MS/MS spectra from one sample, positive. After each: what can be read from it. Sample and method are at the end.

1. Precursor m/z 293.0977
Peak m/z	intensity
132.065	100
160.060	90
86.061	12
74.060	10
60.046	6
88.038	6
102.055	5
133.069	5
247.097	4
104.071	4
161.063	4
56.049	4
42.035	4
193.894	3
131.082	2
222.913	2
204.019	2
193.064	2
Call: Neutral formula C10H16N2O8 ([M+H]+); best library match EDTA, SMILES O=C(O)CN(CCN(CC(=O)O)CC(=O)O)CC(=O)O.
Fragment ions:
- m/z 160.060 C6H10NO4+ (piece *CCN(CC(=O)O)CC(=O)O)
- m/z 132.065 C5H10NO3+
- m/z 104.071 C4H10NO2+
- m/z 102.055 C4H8NO2+
- m/z 88.038 C3H6NO2+
- m/z 74.060 C3H8NO+
- m/z 56.049 C3H6N+

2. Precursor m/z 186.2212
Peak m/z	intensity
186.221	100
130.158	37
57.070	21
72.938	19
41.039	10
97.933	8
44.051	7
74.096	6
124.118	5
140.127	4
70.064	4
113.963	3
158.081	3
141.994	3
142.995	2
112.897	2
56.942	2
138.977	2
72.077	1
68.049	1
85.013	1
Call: Composition C12H28N+; not identified further. Estimated probability 1.00.
Fragment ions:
- m/z 186.221 C12H28N+ (precursor)
- m/z 130.158 C8H20N+ (loss of C4H8)
- m/z 74.096 C4H12N+
- m/z 57.070 C4H9+
- m/z 41.039 C3H5+

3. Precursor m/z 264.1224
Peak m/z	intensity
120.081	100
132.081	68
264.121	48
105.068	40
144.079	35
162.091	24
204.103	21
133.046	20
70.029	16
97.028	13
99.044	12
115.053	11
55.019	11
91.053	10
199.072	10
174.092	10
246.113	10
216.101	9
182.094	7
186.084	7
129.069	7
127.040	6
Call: Composition C14H18NO4+; not identified further. Estimated probability 0.99.
Fragment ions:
- m/z 264.121 C14H18NO4+ (precursor)
- m/z 246.113 C14H16NO3+ (loss of H2O)
- m/z 216.101 C13H14NO2+ (loss of CH4O2)
- m/z 204.103 C12H14NO2+ (loss of C2H4O2)
- m/z 174.092 C11H12NO+ (loss of C3H6O3)
- m/z 162.091 C10H12NO+
- m/z 132.081 C9H10N+
- m/z 129.069 C10H9+
- m/z 127.040 C6H7O3+
- m/z 120.081 C8H10N+
- m/z 99.044 C5H7O2+
- m/z 97.028 C5H5O2+
- m/z 91.053 C7H7+
- m/z 70.029 C3H4NO+

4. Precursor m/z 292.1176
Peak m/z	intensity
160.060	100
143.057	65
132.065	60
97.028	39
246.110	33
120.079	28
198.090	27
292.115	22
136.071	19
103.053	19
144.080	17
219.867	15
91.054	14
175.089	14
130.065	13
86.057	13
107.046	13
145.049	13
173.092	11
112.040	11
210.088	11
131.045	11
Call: Formula C15H17NO5 ([M+H]+), rings plus double bonds: 8. No structure assigned.
Fragment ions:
- m/z 292.115 C15H18NO5+ (precursor)
- m/z 210.088 C11H14O4+•
- m/z 198.090 C13H12NO+ (loss of C2H6O4)
- m/z 160.060 C6H10NO4+
- m/z 145.049 C6H9O4+
- m/z 144.080 C10H10N+
- m/z 132.065 C5H10NO3+
- m/z 130.065 C9H8N+
- m/z 112.040 C5H6NO2+
- m/z 103.053 C8H7+
- m/z 97.028 C5H5O2+
- m/z 91.054 C7H7+

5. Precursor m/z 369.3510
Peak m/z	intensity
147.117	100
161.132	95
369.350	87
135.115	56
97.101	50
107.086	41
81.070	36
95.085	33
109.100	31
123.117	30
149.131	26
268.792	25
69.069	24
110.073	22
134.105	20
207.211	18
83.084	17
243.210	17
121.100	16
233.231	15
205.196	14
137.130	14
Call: Composition C27H45+; not identified further. Estimated probability 0.98.
Fragment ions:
- m/z 369.350 C27H45+ (precursor)
- m/z 243.210 C18H27+
- m/z 207.211 C15H27+
- m/z 205.196 C15H25+
- m/z 161.132 C12H17+
- m/z 149.131 C11H17+
- m/z 147.117 C11H15+
- m/z 123.117 C9H15+
- m/z 109.100 C8H13+
- m/z 107.086 C8H11+
- m/z 97.101 C7H13+
- m/z 95.085 C7H11+
- m/z 81.070 C6H9+
- m/z 69.069 C5H9+
Possible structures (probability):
- Cholesta-3,5-diene, CC(C)CCCC(C)C1CCC2C3CC=C4C=CCCC4(C)C3CCC12C as [M+H]+: 13%
- Cholesterol, CC(C)CCCC(C)C1CCC2C3CC=C4CC(O)CCC4(C)C3CCC12C as [M+H-H2O]+: 4%
- not listed: 83%

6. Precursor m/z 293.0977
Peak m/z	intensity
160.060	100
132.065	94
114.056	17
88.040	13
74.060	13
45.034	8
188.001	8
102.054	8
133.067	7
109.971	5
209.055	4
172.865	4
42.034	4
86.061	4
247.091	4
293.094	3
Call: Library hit: EDTA; C10H16N2O8; [M+H]+; O=C(O)CN(CCN(CC(=O)O)CC(=O)O)CC(=O)O.
Fragment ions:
- m/z 293.094 C10H17N2O8+ (precursor)
- m/z 247.091 C9H15N2O6+ (loss of CH2O2)
- m/z 160.060 C6H10NO4+ (piece *CCN(CC(=O)O)CC(=O)O)
- m/z 132.065 C5H10NO3+
- m/z 102.054 C4H8NO2+
- m/z 88.040 C3H6NO2+
- m/z 86.061 C4H8NO+
- m/z 74.060 C3H8NO+

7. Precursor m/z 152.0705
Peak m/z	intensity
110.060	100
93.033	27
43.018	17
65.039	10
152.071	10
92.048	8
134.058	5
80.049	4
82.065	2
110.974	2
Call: [M+H]+ of C8H9NO2: Acetaminophen, CC(=O)Nc1ccc(O)cc1. Estimated probability 0.92.
Fragment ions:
- m/z 152.071 C8H10NO2+ (precursor)
- m/z 110.060 C6H8NO+ (loss of C2H2O)
- m/z 93.033 C6H5O+ (piece *c1ccc(O)cc1)
- m/z 92.048 C6H6N+ (loss of C2H4O2)
- m/z 65.039 C5H5+ (loss of C3H5NO2)
- m/z 43.018 C2H3O+
Possible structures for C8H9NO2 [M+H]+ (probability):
- Acetaminophen, CC(=O)Nc1ccc(O)cc1: 92%
- not listed: 8%

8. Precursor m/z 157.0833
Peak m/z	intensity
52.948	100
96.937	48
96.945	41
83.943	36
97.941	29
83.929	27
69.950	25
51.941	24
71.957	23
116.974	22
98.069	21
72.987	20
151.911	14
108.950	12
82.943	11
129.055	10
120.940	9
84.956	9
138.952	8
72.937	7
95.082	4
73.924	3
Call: Not annotated.

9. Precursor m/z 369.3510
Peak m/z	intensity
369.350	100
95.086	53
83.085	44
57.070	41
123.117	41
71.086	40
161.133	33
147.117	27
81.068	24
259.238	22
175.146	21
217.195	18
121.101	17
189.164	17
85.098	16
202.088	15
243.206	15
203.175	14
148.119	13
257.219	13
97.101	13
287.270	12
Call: Composition C27H45+; not identified further. Estimated probability 1.00.
Fragment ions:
- m/z 369.350 C27H45+ (precursor)
- m/z 217.195 C16H25+
- m/z 189.164 C14H21+
- m/z 161.133 C12H17+
- m/z 147.117 C11H15+
- m/z 123.117 C9H15+
- m/z 121.101 C9H13+
- m/z 97.101 C7H13+
- m/z 95.086 C7H11+
- m/z 83.085 C6H11+
- m/z 71.086 C5H11+
- m/z 57.070 C4H9+

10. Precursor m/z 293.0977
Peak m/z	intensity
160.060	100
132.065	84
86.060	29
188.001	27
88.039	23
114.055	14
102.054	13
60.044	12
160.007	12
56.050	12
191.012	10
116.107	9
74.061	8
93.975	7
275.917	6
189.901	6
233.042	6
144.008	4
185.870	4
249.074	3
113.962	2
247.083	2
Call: [M+H]+ of C10H16N2O8: EDTA, O=C(O)CN(CCN(CC(=O)O)CC(=O)O)CC(=O)O. Likely class: Carboxylic acids and derivatives. Estimated probability 0.91.
Fragment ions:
- m/z 160.060 C6H10NO4+ (piece *CCN(CC(=O)O)CC(=O)O)
- m/z 132.065 C5H10NO3+
- m/z 116.107 C6H14NO+
- m/z 114.055 C5H8NO2+
- m/z 102.054 C4H8NO2+
- m/z 88.039 C3H6NO2+
- m/z 86.060 C4H8NO+
- m/z 74.061 C3H8NO+
- m/z 60.044 C2H6NO+
- m/z 56.050 C3H6N+
Possible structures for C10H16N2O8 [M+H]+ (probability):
- EDTA, O=C(O)CN(CCN(CC(=O)O)CC(=O)O)CC(=O)O: 91%
- not listed: 9%

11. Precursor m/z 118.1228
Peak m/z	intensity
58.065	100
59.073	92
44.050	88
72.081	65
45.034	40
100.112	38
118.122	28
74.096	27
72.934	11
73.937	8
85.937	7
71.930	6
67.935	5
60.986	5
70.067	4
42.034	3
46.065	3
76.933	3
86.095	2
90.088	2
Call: Tentative: N,N-Diethylethanolamine (C6H15NO, [M+H]+), CCN(CC)CCO, or a close isomer.
Fragment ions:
- m/z 118.122 C6H16NO+ (precursor)
- m/z 100.112 C6H14N+ (loss of H2O)
- m/z 74.096 C4H12N+ (loss of C2H4O)
- m/z 72.081 C4H10N+ (loss of C2H6O)
- m/z 58.065 C3H8N+ (loss of C3H8O)
- m/z 46.065 C2H8N+ (loss of C4H8O)
- m/z 45.034 C2H5O+ (loss of C4H11N)
- m/z 44.050 C2H6N+ (loss of C4H10O)

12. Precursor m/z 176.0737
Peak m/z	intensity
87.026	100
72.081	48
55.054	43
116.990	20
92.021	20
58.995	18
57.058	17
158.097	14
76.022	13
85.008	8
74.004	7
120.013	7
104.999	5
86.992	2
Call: C7H14NO2S+; most likely C7H13NO2S as [M+H]+. No structure assigned. Estimated probability 0.92.
Fragment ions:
- m/z 87.026 C4H7S+ (loss of C3H7NO2)
- m/z 76.022 C2H6NS+
- m/z 72.081 C4H10N+
- m/z 58.995 C2H3S+
- m/z 55.054 C4H7+
Possible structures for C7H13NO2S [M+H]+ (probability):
- 2-propyl-1,3-thiazolidine-4-carboxylic acid, CCCC1NC(C(=O)O)CS1: 14%
- 2-propan-2-yl-1,3-thiazolidine-4-carboxylic acid, CC(C)C1NC(C(=O)O)CS1: 8%
- not listed: 78%

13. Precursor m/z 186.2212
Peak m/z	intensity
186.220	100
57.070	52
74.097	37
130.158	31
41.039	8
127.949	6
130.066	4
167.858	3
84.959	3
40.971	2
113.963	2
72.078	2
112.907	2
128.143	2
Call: Composition C12H28N+; not identified further. Estimated probability 1.00.
Fragment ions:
- m/z 186.220 C12H28N+ (precursor)
- m/z 130.158 C8H20N+ (loss of C4H8)
- m/z 74.097 C4H12N+
- m/z 57.070 C4H9+
- m/z 41.039 C3H5+

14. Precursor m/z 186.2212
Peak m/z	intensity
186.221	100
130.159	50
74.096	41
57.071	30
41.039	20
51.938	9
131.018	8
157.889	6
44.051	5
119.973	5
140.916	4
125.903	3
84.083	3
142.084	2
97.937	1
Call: Composition C12H28N+; not identified further. Estimated probability 1.00.
Fragment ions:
- m/z 186.221 C12H28N+ (precursor)
- m/z 130.159 C8H20N+ (loss of C4H8)
- m/z 74.096 C4H12N+
- m/z 57.071 C4H9+
- m/z 41.039 C3H5+

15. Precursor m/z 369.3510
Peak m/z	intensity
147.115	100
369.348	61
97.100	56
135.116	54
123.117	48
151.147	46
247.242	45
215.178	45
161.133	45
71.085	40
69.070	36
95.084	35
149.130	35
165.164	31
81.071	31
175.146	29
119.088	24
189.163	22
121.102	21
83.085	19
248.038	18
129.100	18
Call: Composition C27H45+; not identified further. Estimated probability 1.00.
Fragment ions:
- m/z 369.348 C27H45+ (precursor)
- m/z 247.242 C18H31+
- m/z 215.178 C16H23+
- m/z 189.163 C14H21+
- m/z 165.164 C12H21+
- m/z 161.133 C12H17+
- m/z 151.147 C11H19+
- m/z 147.115 C11H15+
- m/z 135.116 C10H15+
- m/z 123.117 C9H15+
- m/z 97.100 C7H13+
- m/z 83.085 C6H11+
- m/z 81.071 C6H9+
- m/z 71.085 C5H11+
- m/z 69.070 C5H9+

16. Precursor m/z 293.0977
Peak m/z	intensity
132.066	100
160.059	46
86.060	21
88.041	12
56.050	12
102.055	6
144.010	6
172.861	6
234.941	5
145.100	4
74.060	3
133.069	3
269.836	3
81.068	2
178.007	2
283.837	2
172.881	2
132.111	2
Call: [M+H]+ of C10H16N2O8: EDTA, O=C(O)CN(CCN(CC(=O)O)CC(=O)O)CC(=O)O. Estimated probability 0.91.
Fragment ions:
- m/z 160.059 C6H10NO4+ (piece *CCN(CC(=O)O)CC(=O)O)
- m/z 132.066 C5H10NO3+
- m/z 102.055 C4H8NO2+
- m/z 86.060 C4H8NO+
Possible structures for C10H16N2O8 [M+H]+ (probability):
- EDTA, O=C(O)CN(CCN(CC(=O)O)CC(=O)O)CC(=O)O: 91%
- not listed: 9%

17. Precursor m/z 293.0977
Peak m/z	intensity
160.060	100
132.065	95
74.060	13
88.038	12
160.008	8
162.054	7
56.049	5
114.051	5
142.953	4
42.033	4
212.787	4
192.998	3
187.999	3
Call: EDTA, C10H16N2O8, [M+H]+, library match (level 2). SMILES O=C(O)CN(CCN(CC(=O)O)CC(=O)O)CC(=O)O Isomers are not excluded.
Fragment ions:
- m/z 160.060 C6H10NO4+ (piece *CCN(CC(=O)O)CC(=O)O)
- m/z 132.065 C5H10NO3+
- m/z 88.038 C3H6NO2+
- m/z 74.060 C3H8NO+
- m/z 56.049 C3H6N+

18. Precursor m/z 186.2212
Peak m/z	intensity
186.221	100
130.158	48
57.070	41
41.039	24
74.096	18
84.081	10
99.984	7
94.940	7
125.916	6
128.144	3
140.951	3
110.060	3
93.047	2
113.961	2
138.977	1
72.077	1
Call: Composition C12H28N+; not identified further. Likely class: Organonitrogen compounds. Estimated probability 1.00.
Fragment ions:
- m/z 186.221 C12H28N+ (precursor)
- m/z 130.158 C8H20N+ (loss of C4H8)
- m/z 128.144 C8H18N+ (loss of C4H10)
- m/z 74.096 C4H12N+
- m/z 57.070 C4H9+
- m/z 41.039 C3H5+

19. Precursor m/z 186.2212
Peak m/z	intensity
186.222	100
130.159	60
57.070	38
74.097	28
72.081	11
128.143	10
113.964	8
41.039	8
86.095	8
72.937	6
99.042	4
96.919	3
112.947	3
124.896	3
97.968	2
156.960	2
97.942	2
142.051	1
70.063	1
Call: Composition C12H28N+; not identified further. Estimated probability 1.00.
Fragment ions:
- m/z 186.222 C12H28N+ (precursor)
- m/z 130.159 C8H20N+ (loss of C4H8)
- m/z 128.143 C8H18N+ (loss of C4H10)
- m/z 86.095 C5H12N+
- m/z 74.097 C4H12N+
- m/z 72.081 C4H10N+
- m/z 57.070 C4H9+
- m/z 41.039 C3H5+

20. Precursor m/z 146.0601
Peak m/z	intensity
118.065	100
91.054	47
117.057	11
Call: Composition C9H8NO+; not identified further. Estimated probability 1.00.
Fragment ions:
- m/z 118.065 C8H8N+ (loss of CO)
- m/z 117.057 C8H7N+•
- m/z 91.054 C7H7+ (loss of C2HNO)

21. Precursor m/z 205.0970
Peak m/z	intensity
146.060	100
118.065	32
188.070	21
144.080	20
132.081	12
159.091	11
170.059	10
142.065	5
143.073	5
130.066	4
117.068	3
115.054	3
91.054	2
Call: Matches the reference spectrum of Tryptophan. Formula C11H12N2O2, ion [M+H]+, structure NC(Cc1c[nH]c2ccccc12)C(=O)O.
Fragment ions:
- m/z 188.070 C11H10NO2+ (loss of NH3)
- m/z 170.059 C11H8NO+ (loss of H2O + NH3)
- m/z 159.091 C10H11N2+ tryptophan immonium
- m/z 146.060 C9H8NO+ (loss of C2H5NO)
- m/z 144.080 C10H10N+ (loss of CH3NO2)
- m/z 142.065 C10H8N+ (loss of CH5NO2)
- m/z 132.081 C9H10N+ (piece *Cc1c[nH]c2ccccc12)
- m/z 130.066 C9H8N+ indolylmethyl (quinolinium)
- m/z 118.065 C8H8N+ (piece *c1c[nH]c2ccccc12)
- m/z 115.054 C9H7+ (loss of C2H6N2O2)
- m/z 91.054 C7H7+

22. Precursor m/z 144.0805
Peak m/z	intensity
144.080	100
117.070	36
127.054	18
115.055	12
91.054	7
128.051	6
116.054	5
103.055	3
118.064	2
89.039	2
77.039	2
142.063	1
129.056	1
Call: Composition C10H10N+; not identified further. Estimated probability 1.00.
Fragment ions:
- m/z 144.080 C10H10N+ (precursor)
- m/z 127.054 C10H7+ (loss of NH3)
- m/z 117.070 C9H9+ (loss of HCN)
- m/z 115.055 C9H7+ (loss of CH3N)
- m/z 103.055 C8H7+ (loss of C2H3N)
- m/z 91.054 C7H7+ (loss of C3H3N)
- m/z 89.039 C7H5+ (loss of C3H5N)
- m/z 77.039 C6H5+ (loss of C4H5N)

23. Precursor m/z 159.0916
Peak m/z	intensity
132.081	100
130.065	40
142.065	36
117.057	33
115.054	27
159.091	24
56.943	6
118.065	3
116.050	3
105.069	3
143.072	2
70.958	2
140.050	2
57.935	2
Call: C10H11N2+; most likely C10H10N2 as [M+H]+. No structure assigned. Estimated probability 0.80.
Fragment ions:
- m/z 159.091 C10H11N2+ (precursor)
- m/z 142.065 C10H8N+ (loss of NH3)
- m/z 132.081 C9H10N+ (loss of HCN)
- m/z 130.065 C9H8N+ (loss of CH3N)
- m/z 117.057 C8H7N+•
- m/z 115.054 C9H7+ (loss of CH4N2)
Possible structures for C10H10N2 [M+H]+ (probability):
- 1,2,3,4-tetrahydropyrrolo[2,3-b]indole, c1ccc2c3c([nH]c2c1)NCC3: 15%
- not listed: 85%

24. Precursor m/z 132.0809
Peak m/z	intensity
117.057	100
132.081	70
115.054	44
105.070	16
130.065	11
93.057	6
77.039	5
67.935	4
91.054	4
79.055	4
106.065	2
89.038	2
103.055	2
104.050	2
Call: Composition C9H10N+; not identified further. Estimated probability 1.00.
Fragment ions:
- m/z 132.081 C9H10N+ (precursor)
- m/z 117.057 C8H7N+•
- m/z 115.054 C9H7+ (loss of NH3)
- m/z 105.070 C8H9+ (loss of HCN)
- m/z 91.054 C7H7+ (loss of C2H3N)
- m/z 77.039 C6H5+ (loss of C3H5N)

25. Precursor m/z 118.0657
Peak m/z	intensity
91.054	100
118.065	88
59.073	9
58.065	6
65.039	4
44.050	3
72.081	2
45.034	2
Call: Composition C8H8N+; not identified further. Estimated probability 1.00.
Fragment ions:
- m/z 91.054 C7H7+ (loss of HCN)

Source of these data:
Source: Homo sapiens
MS platform: 6545 Q-TOF LC/MS
Data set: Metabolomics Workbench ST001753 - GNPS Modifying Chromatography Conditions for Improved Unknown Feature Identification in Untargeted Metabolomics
Tags: GNPS
